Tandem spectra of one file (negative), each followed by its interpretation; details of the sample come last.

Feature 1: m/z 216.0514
>10%: 71.0139 [C3H3O2- (loss of C5H7NO4)], 72.0456 [C3H6NO- (loss of C5H4O5)], 82.0299 [C4H4NO- (loss of C4H6O5)], 88.0404 [C3H6NO2- (loss of C5H4O4)], 96.0457 [C5H6NO- (loss of C3H4O5)], 98.0247 [C4H4NO2- (loss of C4H6O4)], 100.0405 [C4H6NO2- (loss of C4H4O4)], 112.0406 [C5H6NO2- (loss of C3H4O4)], 126.0198 [C5H4NO3- (loss of C3H6O3)], 154.0507 [C7H8NO3- (loss of CH2O3)], 156.0303 [C6H6NO4- (loss of C2H4O2)], 170.0459 [C7H8NO4- (loss of CH2O2)], 198.0410 [C8H8NO5- (loss of H2O)], 216.0513 [C8H10NO6- precursor]
Annotation: Composition C8H10NO6-; not identified further. Confidence 1.00. Collision energy 27.5.

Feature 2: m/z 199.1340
>10%: 199.1341 [C11H19O3- precursor]
<10%: 71.0502 [C4H7O- (loss of C7H12O2)], 99.0816 [C6H11O- (loss of C5H8O2)], 125.0972 [C8H13O- (loss of C3H6O2)], 127.1128 [C8H15O- (loss of C3H4O2)], 153.1288 [C10H17O- (loss of CH2O2)], 181.1237 [C11H17O2- (loss of H2O)], 197.1184
Annotation: Composition C11H19O3-; not identified further. Confidence 1.00. Collision energy 27.5.

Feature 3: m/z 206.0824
>10%: 58.0299 [C2H4NO- (loss of C9H8O2)], 91.0554 [C7H7- (piece *Cc1ccccc1)], 147.0453 [C9H7O2- (piece *C(Cc1ccccc1)C(=O)O)], 164.0719 [C9H10NO2- (loss of C2H2O)], 206.0824 [C11H12NO3- precursor]
<10%: 70.0298 [C3H4NO- (loss of C8H8O2)], 72.0094 [C2H2NO2- (loss of C9H10O)]
Annotation: Neutral formula C11H13NO3 ([M-H]-); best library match N-acetylphenylalanine, SMILES c1(CC(NC(C)=O)C(=O)O)ccccc1. Collision energy 27.5.

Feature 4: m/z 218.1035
>10%: 71.0137 [C3H3O2- (loss of C6H13NO3)], 71.0502 [C4H7O- (piece *C(C)(C)CO)], 88.0404 [C3H6NO2- (loss of C6H10O3)], 146.0824 [C6H12NO3- (piece *NC(=O)C(O)C(C)(C)CO)], 218.1035 [C9H16NO5- precursor]
<10%: 59.0140 [C2H3O2- acetate or sugar cross-ring ion], 99.0451 [C5H7O2- (loss of C4H9NO3)], 116.0717 [C5H10NO2- (loss of C4H6O3)], 146.0249
Annotation: pantothenic acid, C9H17NO5, [M-H]-, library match (level 2). SMILES C(CNC(=O)C(O)C(C)(C)CO)C(=O)O. Collision energy 27.5.

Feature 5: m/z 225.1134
>10%: 59.0138 [C2H3O2- (loss of C10H14O2)], 97.0293 [C5H5O2- (loss of C7H12O2)], 109.0659 [C7H9O- (loss of C5H8O3)], 142.0269 [C6H6O4-•], 163.1130 [C11H15O- (loss of CH2O3)], 181.1234 [C11H17O2- (loss of CO2)], 207.1028 [C12H15O3- (loss of H2O)], 225.1135 [C12H17O4- precursor]
<10%: 69.0347, 81.0346 [C5H5O- (loss of C7H12O3)], 83.0504, 110.0372, 121.0658, 135.0818 [C9H11O- (loss of C3H6O3)]
Annotation: Ion C12H17O4-, likely [M-H]- of C12H18O4; structure open. Confidence 0.97. Collision energy 27.5.
Chance of each structure for C12H18O4 [M-H]-: 7-(2-hydroxy-5-oxocyclopenten-1-yl)heptanoic acid, O=C(O)CCCCCCC1=C(O)CCC1=O, p=16% | 6-(2-formyl-5-oxocyclopentyl)hexanoic acid, O=CC1CCC(=O)C1CCCCCC(=O)O, p=7% | 7-(4-hydroxy-5-oxocyclopenten-1-yl)heptanoic acid, O=C(O)CCCCCCC1=CCC(O)C1=O, p=3% | none of these, p=74%

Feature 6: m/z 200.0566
>10%: 59.0138 [C2H3O2- (loss of C6H7NO3)], 70.0298 [C3H4NO- (loss of C5H6O4)], 78.0348 [C5H4N- (loss of C3H6O5)], 96.0455 [C5H6NO- (loss of C3H4O4)], 99.0087 [C4H3O3- (loss of C4H7NO2)], 140.0354 [C6H6NO3- (loss of C2H4O2)]
<10%: 58.0298 [C2H4NO- (loss of C6H6O4)], 84.0456, 98.0611 [C5H8NO- (loss of C3H2O4)], 112.0405 [C5H6NO2- (loss of C3H4O3)], 114.0561 [C5H8NO2- (loss of C3H2O3)], 126.0563 [C6H8NO2- (loss of C2H2O3)], 138.0562 [C7H8NO2- (loss of CH2O3)], 200.0566 [C8H10NO5- precursor]
Annotation: Composition C8H10NO5-; not identified further. Confidence 0.99. Collision energy 27.5.

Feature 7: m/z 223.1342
>10%: 195.1393 [C12H19O2- (loss of CO)], 205.1239 [C13H17O2- (loss of H2O)], 223.1342 [C13H19O3- precursor]
<10%: 59.0139 [C2H3O2- (loss of C11H16O)], 67.0733, 69.0344 [C4H5O- (loss of C9H14O2)], 92.1021, 161.1328, 167.1076 [C10H15O2- (loss of C3H4O)], 179.1072 [C11H15O2- (loss of C2H4O)], 179.1443 [C12H19O- (loss of CO2)], 189.0886
Annotation: Composition C13H19O3-; not identified further. Confidence 1.00. Collision energy 27.5.

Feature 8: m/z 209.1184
>10%: 59.0138 [C2H3O2- (loss of C10H14O)], 61.9883, 121.0295 [C7H5O2- (loss of C5H12O)], 209.1185 [C12H17O3- precursor]
<10%: 71.0140, 92.9983, 181.1235
Annotation: Composition C12H17O3-; not identified further. Confidence 1.00. Collision energy 27.5.

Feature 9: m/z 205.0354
>10%: 59.0139 [C2H3O2- (loss of C5H6O5)], 71.0138 [C3H3O2- (loss of C4H6O5)], 72.9930 [C2HO3- (loss of C5H8O4)], 75.0087 [C2H3O3- (loss of C5H6O4)], 85.0294 [C4H5O2- (loss of C3H4O5)], 87.0087 [C3H3O3- (loss of C4H6O4)], 99.0087 [C4H3O3- (loss of C3H6O4)], 99.0452 [C5H7O2- (loss of C2H2O5)], 101.0246 [C4H5O3- (loss of C3H4O4)], 111.0090 [C5H3O3- (loss of C2H6O4)], 112.9882 [C4HO4- (loss of C3H8O3)], 115.0037 [C4H3O4- (loss of C3H6O3)], 125.0246 [C6H5O3- (loss of CH4O4)], 205.0352 [C7H9O7- precursor]
Annotation: Composition C7H9O7-; not identified further. Confidence 1.00. Collision energy 27.5.

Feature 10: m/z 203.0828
>10%: 59.0139, 72.0091 [C2H2NO2- (loss of C9H9N)], 74.0247 [C2H4NO2- (loss of C9H7N)], 116.0506 [C8H6N- (loss of C3H5NO2)], 142.0662 [C10H8N- (loss of CH3NO2)], 159.0927 [C10H11N2- (loss of CO2)], 203.0828 [C11H11N2O2- precursor]
<10%: 100.9260, 103.9202, 130.9436, 131.0913, 148.9542, 160.8927, 186.0559 [C11H8NO2- (loss of NH3)]
Annotation: Level 3: C11H12N2O2 | [M-H]- | Tryptophan or isomer | NC(Cc1c[nH]c2ccccc12)C(=O)O. Collision energy 27.5.

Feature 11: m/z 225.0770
>10%: 59.0139 [C2H3O2- (loss of C9H10O3)], 68.9983 [C3HO2- (loss of C8H12O3)], 109.0661 [C7H9O- (loss of C4H4O4)], 120.0580 [C8H8O-•], 121.0297 [C7H5O2- (loss of C4H8O3)], 121.0659 [C8H9O- (loss of C3H4O4)], 123.0817 [C8H11O- (loss of C3H2O4)], 135.0815 [C9H11O- (loss of C2H2O4)], 149.0609 [C9H9O2- (loss of C2H4O3)], 163.1128, 166.0644 [C9H10O3-•], 181.0872 [C10H13O3- (loss of CO2)], 207.1025, 225.0778 [C11H13O5- precursor]
Annotation: Composition C11H13O5-; not identified further. Confidence 1.00. Collision energy 27.5.

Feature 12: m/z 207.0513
>10%: 85.0295 [C4H5O2- (loss of C3H6O5)], 99.0088 [C4H3O3- (loss of C3H8O4)], 129.0194 [C5H5O4- (loss of C2H6O3)], 207.0512 [C7H11O7- precursor]
<10%: 59.0139 [C2H3O2- (loss of C5H8O5)], 71.0138 [C3H3O2- (loss of C4H8O5)], 72.9931 [C2HO3- (loss of C5H10O4)], 73.0294 [C3H5O2- (loss of C4H6O5)], 87.0088 [C3H3O3- (loss of C4H8O4)], 101.0244 [C4H5O3- (loss of C3H6O4)], 109.0296 [C6H5O2- (loss of CH6O5)], 117.0194 [C4H5O4- (loss of C3H6O3)], 125.0244 [C6H5O3- (loss of CH6O4)], 135.0300 [C4H7O5- (loss of C3H4O2)]
Annotation: Composition C7H11O7-; not identified further. Confidence 1.00. Collision energy 27.5.

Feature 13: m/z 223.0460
>10%: 57.0345 [C3H5O- (loss of C4H6O7)], 59.0139 [C2H3O2- (loss of C5H8O6)], 71.0137 [C3H3O2- (loss of C4H8O6)], 72.9932 [C2HO3- (loss of C5H10O5)], 83.0141 [C4H3O2- (loss of C3H8O6)], 85.0295 [C4H5O2- (loss of C3H6O6)], 111.0088 [C5H3O3- (loss of C2H8O5)], 129.0195 [C5H5O4- (loss of C2H6O4)], 147.0303, 205.0358 [C7H9O7- (loss of H2O)], 223.0465 [C7H11O8- precursor]
<10%: 55.0189 [C3H3O- (loss of C4H8O7)], 75.0088 [C2H3O3- (loss of C5H8O5)], 101.0244 [C4H5O3- (loss of C3H6O5)]
Annotation: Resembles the [M-H]- spectrum of Glucoheptonic acid (O=C(O)C(O)C(O)C(O)C(O)C(O)CO, m/z 225.0616); the precursor differs by -H2. That gives C7H12O8 ([M-H]-). The scaffold is a hypothesis. Collision energy 27.5.

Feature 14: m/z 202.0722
>10%: 130.0874 [C6H12NO2- (loss of C2O3)]
<10%: 59.0139 [C2H3O2- (loss of C6H9NO3)], 99.9259, 141.9363
Annotation: Composition C8H12NO5-; not identified further. Class: Carboxylic acids and derivatives. Confidence 1.00. Collision energy 27.5.

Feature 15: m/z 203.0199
>10%: 59.0139 [C2H3O2- (loss of C5H4O5)], 71.0138 [C3H3O2- (loss of C4H4O5)], 75.0087 [C2H3O3- (loss of C5H4O4)], 98.0009 [C4H2O3-•], 99.0088 [C4H3O3- (loss of C3H4O4)], 112.9882 [C4HO4- (loss of C3H6O3)], 113.0245 [C5H5O3- (loss of C2H2O4)], 130.0874, 131.0350 [C5H7O4- (loss of C2O3)], 131.0910, 140.9832, 141.0559, 173.0091 [C6H5O6- (loss of CH2O)], 185.0457
Annotation: Ion C7H7O7-, likely [M-H]- of C7H8O7; structure open. Confidence 0.97. Collision energy 27.5.

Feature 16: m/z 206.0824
>10%: 58.0299 [C2H4NO- (loss of C9H8O2)], 70.0299 [C3H4NO- (loss of C8H8O2)], 91.0554 [C7H7- (piece *Cc1ccccc1)], 147.0453 [C9H7O2- (piece *C(Cc1ccccc1)C(=O)O)], 164.0718 [C9H10NO2- (loss of C2H2O)], 206.0826 [C11H12NO3- precursor]
<10%: 72.0092 [C2H2NO2- (loss of C9H10O)]
Annotation: Neutral formula C11H13NO3 ([M-H]-); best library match N-acetylphenylalanine, SMILES CC(=O)NC(Cc1ccccc1)C(=O)O. Collision energy 27.5.

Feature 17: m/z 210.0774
>10%: 121.0533 [C7H7NO-•], 136.0768 [C8H10NO- (loss of C2H2O3)], 162.0562 [C9H8NO2- (loss of CH4O2)], 166.0874 [C9H12NO2- (loss of CO2)], 210.0773 [C10H12NO4- precursor]
<10%: 59.0138, 134.0612, 148.0770 [C9H10NO- (loss of CH2O3)], 153.0434, 192.0670 [C10H10NO3- (loss of H2O)]
Annotation: Ion C10H12NO4-, likely [M-H]- of C10H13NO4; structure open. Confidence 0.98. Collision energy 27.5.
Chance of each structure for C10H13NO4 [M-H]-: Cc1ncc(CCC(=O)O)c(CO)c1O, p=41% | Cc1ncc(CO)c(CCC(=O)O)c1O, p=6% | Cc1[nH]c(CCC(=O)O)c(C)c1C(=O)O, p=4% | none of these, p=49%

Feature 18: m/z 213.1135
>10%: 57.0345 [C3H5O- (loss of C8H12O3)], 83.0505 [C5H7O- (loss of C6H10O3)], 97.0659 [C6H9O- (loss of C5H8O3)], 99.0814 [C6H11O- (loss of C5H6O3)], 107.0501, 113.0608, 125.0608 [C7H9O2- (loss of C4H8O2)], 125.0972 [C8H13O- (loss of C3H4O3)], 169.1233 [C10H17O2- (loss of CO2)], 195.1027 [C11H15O3- (loss of H2O)], 213.1133 [C11H17O4- precursor]
<10%: 69.0346 [C4H5O- (loss of C7H12O3)], 71.0503 [C4H7O- (loss of C7H10O3)], 81.0710
Annotation: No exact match. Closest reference: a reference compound, CC(=O)CCCCC(=O)CCCCC(=O)O ([M-H]- 227.1289), shifted by -14.0157 (-CH2). Formula C11H18O4, [M-H]-. Treat the relationship as a lead only. Collision energy 27.5.

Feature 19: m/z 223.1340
>10%: 57.0345 [C3H5O- (loss of C10H14O2)], 59.0138 [C2H3O2- (loss of C11H16O)], 149.0972 [C10H13O- (loss of C3H6O2)], 151.1127 [C10H15O- (loss of C3H4O2)], 164.0843 [C10H12O2-•], 179.1078 [C11H15O2- (loss of C2H4O)], 205.1238 [C13H17O2- (loss of H2O)]
<10%: 69.0345 [C4H5O- (loss of C9H14O2)], 97.0296 [C5H5O2- (loss of C8H14O)], 109.0661 [C7H9O- (loss of C6H10O2)], 133.0661 [C9H9O- (loss of C4H10O2)], 161.0971 [C11H13O- (loss of C2H6O2)], 163.1129 [C11H15O- (loss of C2H4O2)], 223.1339 [C13H19O3- precursor]
Annotation: Composition C13H19O3-; not identified further. Confidence 1.00. Collision energy 27.5.

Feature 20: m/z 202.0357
>10%: 74.0247 [C2H4NO2- (loss of C5H4O4)], 82.0298 [C4H4NO- (loss of C3H4O5)], 96.0455 [C5H6NO- (loss of C2H2O5)], 112.0406 [C5H6NO2- (loss of C2H2O4)], 130.0510 [C5H8NO3- (loss of C2O3)], 140.0355 [C6H6NO3- (loss of CH2O3)], 156.0304 [C6H6NO4- (loss of CH2O2)], 184.0252 [C7H6NO5- (loss of H2O)]
<10%: 69.0346 [C4H5O- (loss of C3H3NO5)], 84.0092 [C3H2NO2- (loss of C4H6O4)], 86.0612 [C4H8NO- (loss of C3O5)], 103.9203, 110.0250 [C5H4NO2- (loss of C2H4O4)], 202.0361 [C7H8NO6- precursor]
Annotation: Composition C7H8NO6-; not identified further. Confidence 1.00. Collision energy 27.5.

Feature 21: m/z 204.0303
>10%: 159.0325 [C9H5NO2-•], 160.0403 [C9H6NO2- (loss of CO2)]
<10%: 118.0299 [C7H4NO- (loss of C3H2O3)], 131.0376, 132.0454 [C8H6NO- (loss of C2O3)], 204.0301 [C10H6NO4- precursor]
Annotation: Ion C10H6NO4-, likely [M-H]- of C10H7NO4; structure open. Confidence 0.99. Collision energy 27.5.

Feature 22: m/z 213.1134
>10%: 185.1184 [C10H17O3- (loss of CO)], 195.1031 [C11H15O3- (loss of H2O)], 213.1135 [C11H17O4- precursor]
<10%: 68.9983, 155.1078, 167.1078 [C10H15O2- (loss of CH2O2)]
Annotation: Ion C11H17O4-, likely [M-H]- of C11H18O4; structure open. Confidence 0.92. Collision energy 27.5.

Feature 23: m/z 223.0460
>10%: 57.0345 [C3H5O- (loss of C4H6O7)], 59.0138 [C2H3O2- (loss of C5H8O6)], 71.0137 [C3H3O2- (loss of C4H8O6)], 85.0295 [C4H5O2- (loss of C3H6O6)], 111.0088 [C5H3O3- (loss of C2H8O5)], 129.0195 [C5H5O4- (loss of C2H6O4)], 205.0353 [C7H9O7- (loss of H2O)], 223.0461 [C7H11O8- precursor]
<10%: 55.0189 [C3H3O- (loss of C4H8O7)], 72.9931 [C2HO3- (loss of C5H10O5)], 75.0089 [C2H3O3- (loss of C5H8O5)], 83.0141 [C4H3O2- (loss of C3H8O6)], 87.0090 [C3H3O3- (loss of C4H8O5)], 101.0246 [C4H5O3- (loss of C3H6O5)]
Annotation: Ion C7H11O8-, likely [M-H]- of C7H12O8; structure open. Confidence 1.00. Collision energy 27.5.
Chance of each structure for C7H12O8 [M-H]-: 2,3,5-trihydroxy-4-methoxyhexanedioic acid, COC(C(O)C(=O)O)C(O)C(O)C(=O)O, p=40% | 2,3,5,6-tetrahydroxyheptanedioic acid, O=C(O)C(O)C(O)CC(O)C(O)C(=O)O, p=5% | 2,3,4,5-tetrahydroxy-3-methylhexanedioic acid, CC(O)(C(O)C(=O)O)C(O)C(O)C(=O)O, p=4% | 2,3,4,5-tetrahydroxy-2-methylhexanedioic acid, CC(O)(C(=O)O)C(O)C(O)C(O)C(=O)O, p=3% | none of these, p=48%

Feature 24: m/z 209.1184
>10%: 71.0139 [C3H3O2- (loss of C9H14O)], 121.0295 [C7H5O2- (loss of C5H12O)], 151.1130 [C10H15O- (loss of C2H2O2)], 163.1131 [C11H15O- (loss of CH2O2)], 165.1278 [C11H17O- (loss of CO2)], 181.1235 [C11H17O2- (loss of CO)], 191.1076 [C12H15O2- (loss of H2O)], 209.1183 [C12H17O3- precursor]
<10%: 59.0138 [C2H3O2- (loss of C10H14O)], 61.9883, 95.0507 [C6H7O- (loss of C6H10O2)], 97.0657 [C6H9O- (loss of C6H8O2)], 125.0971 [C8H13O- (loss of C4H4O2)], 179.1078 [C11H15O2- (loss of CH2O)]
Annotation: Composition C12H17O3-; not identified further. Confidence 1.00. Collision energy 27.5.

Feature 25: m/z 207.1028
>10%: 59.0138 [C2H3O2- (loss of C10H12O)], 81.0346 [C5H5O- (loss of C7H10O2)], 83.0503 [C5H7O- (loss of C7H8O2)], 109.0659 [C7H9O- (loss of C5H6O2)], 135.0813 [C9H11O- (loss of C3H4O2)], 163.1129 [C11H15O- (loss of CO2)], 207.1029 [C12H15O3- precursor]
<10%: 71.0139 [C3H3O2- (loss of C9H12O)], 80.0267, 99.0086 [C4H3O3- (loss of C8H12)], 107.0504 [C7H7O- (loss of C5H8O2)], 121.0661 [C8H9O- (loss of C4H6O2)], 147.0300, 161.0971 [C11H13O- (loss of CH2O2)]
Annotation: Composition C12H15O3-; not identified further. Confidence 1.00. Collision energy 27.5.

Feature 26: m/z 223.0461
>10%: 57.0345 [C3H5O- (loss of C4H6O7)], 59.0138 [C2H3O2- (loss of C5H8O6)], 72.9930 [C2HO3- (loss of C5H10O5)], 81.0345, 85.0294 [C4H5O2- (loss of C3H6O6)], 99.0088 [C4H3O3- (loss of C3H8O5)], 111.0088 [C5H3O3- (loss of C2H8O5)], 125.0244, 129.0193 [C5H5O4- (loss of C2H6O4)], 147.0300, 205.0354 [C7H9O7- (loss of H2O)], 223.0461 [C7H11O8- precursor]
<10%: 71.0138 [C3H3O2- (loss of C4H8O6)], 75.0086 [C2H3O3- (loss of C5H8O5)]
Annotation: Level 3: related to the [M-H]- ion of Glucoheptonic acid, O=C(O)C(O)C(O)C(O)C(O)C(O)CO, with -H2 (-2.0157 Da). So [M-H]- of C7H12O8. The scaffold is a hypothesis. Collision energy 27.5.

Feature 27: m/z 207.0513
>10%: 85.0295 [C4H5O2- (loss of C3H6O5)], 99.0088 [C4H3O3- (loss of C3H8O4)], 129.0194 [C5H5O4- (loss of C2H6O3)], 207.0512 [C7H11O7- precursor]
<10%: 59.0139 [C2H3O2- (loss of C5H8O5)], 71.0138 [C3H3O2- (loss of C4H8O5)], 72.9931 [C2HO3- (loss of C5H10O4)], 73.0294 [C3H5O2- (loss of C4H6O5)], 87.0088 [C3H3O3- (loss of C4H8O4)], 101.0244 [C4H5O3- (loss of C3H6O4)], 109.0296 [C6H5O2- (loss of CH6O5)], 117.0194 [C4H5O4- (loss of C3H6O3)], 125.0244 [C6H5O3- (loss of CH6O4)], 135.0300 [C4H7O5- (loss of C3H4O2)]
Annotation: Composition C7H11O7-; not identified further. Confidence 1.00. Collision energy 27.5.

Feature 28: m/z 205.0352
>10%: 87.0087 [C3H3O3- (loss of C4H6O4)], 111.0088 [C5H3O3- (loss of C2H6O4)]
<10%: 57.0345, 59.0139, 67.0189 [C4H3O- (loss of C3H6O6)], 71.0138 [C3H3O2- (loss of C4H6O5)], 72.9930 [C2HO3- (loss of C5H8O4)], 73.0294 [C3H5O2- (loss of C4H4O5)], 85.0295, 99.0452, 115.0038, 125.0243 [C6H5O3- (loss of CH4O4)], 143.0353 [C6H7O4- (loss of CH2O3)], 205.0354 [C7H9O7- precursor]
Annotation: Ion C7H9O7-, likely [M-H]- of C7H10O7; structure open. Confidence 1.00. Collision energy 27.5.

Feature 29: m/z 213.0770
>10%: 122.0374 [C7H6O2-•], 150.0323 [C8H6O3-•], 165.0558 [C9H9O3- (loss of CH4O2)]
<10%: 87.0088, 93.0345 [C6H5O- (loss of C4H8O4)], 121.0296 [C7H5O2- (loss of C3H8O3)], 149.0246 [C8H5O3- (loss of C2H8O2)]
Annotation: Composition C10H13O5-; not identified further. Class: Phenols. Confidence 0.99. Collision energy 27.5.

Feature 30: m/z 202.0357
>10%: 59.0138 [C2H3O2- (loss of C5H5NO4)], 74.0247 [C2H4NO2- (loss of C5H4O4)], 82.0298 [C4H4NO- (loss of C3H4O5)], 96.0455 [C5H6NO- (loss of C2H2O5)], 98.0248 [C4H4NO2- (loss of C3H4O4)], 103.9203, 110.0249 [C5H4NO2- (loss of C2H4O4)], 112.0404 [C5H6NO2- (loss of C2H2O4)], 130.0509 [C5H8NO3- (loss of C2O3)], 130.9436, 140.0354 [C6H6NO3- (loss of CH2O3)], 148.9543, 156.0304 [C6H6NO4- (loss of CH2O2)], 184.0252 [C7H6NO5- (loss of H2O)]
Annotation: Composition C7H8NO6-; not identified further. Class: Carboxylic acids and derivatives. Confidence 1.00. Collision energy 27.5.

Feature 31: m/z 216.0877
>10%: 130.0873 [C6H12NO2- (loss of C3H2O3)], 172.0979 [C8H14NO3- (loss of CO2)]
<10%: 59.0138 [C2H3O2- (loss of C7H11NO3)], 128.1080 [C7H14NO- (loss of C2O4)], 174.9924
Annotation: Ion C9H14NO5-, likely [M-H]- of C9H15NO5; structure open. Confidence 1.00. Collision energy 27.5.
Chance of each structure for C9H15NO5 [M-H]-: 2-[(2-carboxyacetyl)amino]-3-methylpentanoic acid, CCC(C)C(NC(=O)CC(=O)O)C(=O)O (in silico), p=13% | 2-[(2-carboxyacetyl)amino]-4-methylpentanoic acid, CC(C)CC(NC(=O)CC(=O)O)C(=O)O (in silico), p=4% | none of these, p=83%

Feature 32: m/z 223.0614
>10%: 59.0138 [C2H3O2- (loss of C9H8O3)], 149.0608 [C9H9O2- (loss of C2H2O3)], 162.0324 [C9H6O3-•], 164.0479 [C9H8O3-•], 177.0556 [C10H9O3- (loss of CH2O2)], 179.0714 [C10H11O3- (loss of CO2)], 208.0384 [C10H8O5-•], 223.0622 [C11H11O5- precursor]
<10%: 108.0219, 123.0449 [C7H7O2- (loss of C4H4O3)], 134.0376, 136.0529, 150.0322, 161.0246 [C9H5O3- (loss of C2H6O2)]
Annotation: Composition C11H11O5-; not identified further. Confidence 1.00. Collision energy 27.5.

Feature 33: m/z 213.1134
>10%: 151.1128 [C10H15O- (loss of CH2O3)], 169.1234 [C10H17O2- (loss of CO2)], 213.1134 [C11H17O4- precursor]
Annotation: Ion C11H17O4-, likely [M-H]- of C11H18O4; structure open. Confidence 1.00. Collision energy 27.5.

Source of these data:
Study organism: Cycas revoluta
Mass spectrometer: Q Exactive
Title: Reference metabolome of Cycas revoluta, several tissues, redundant spectra removed
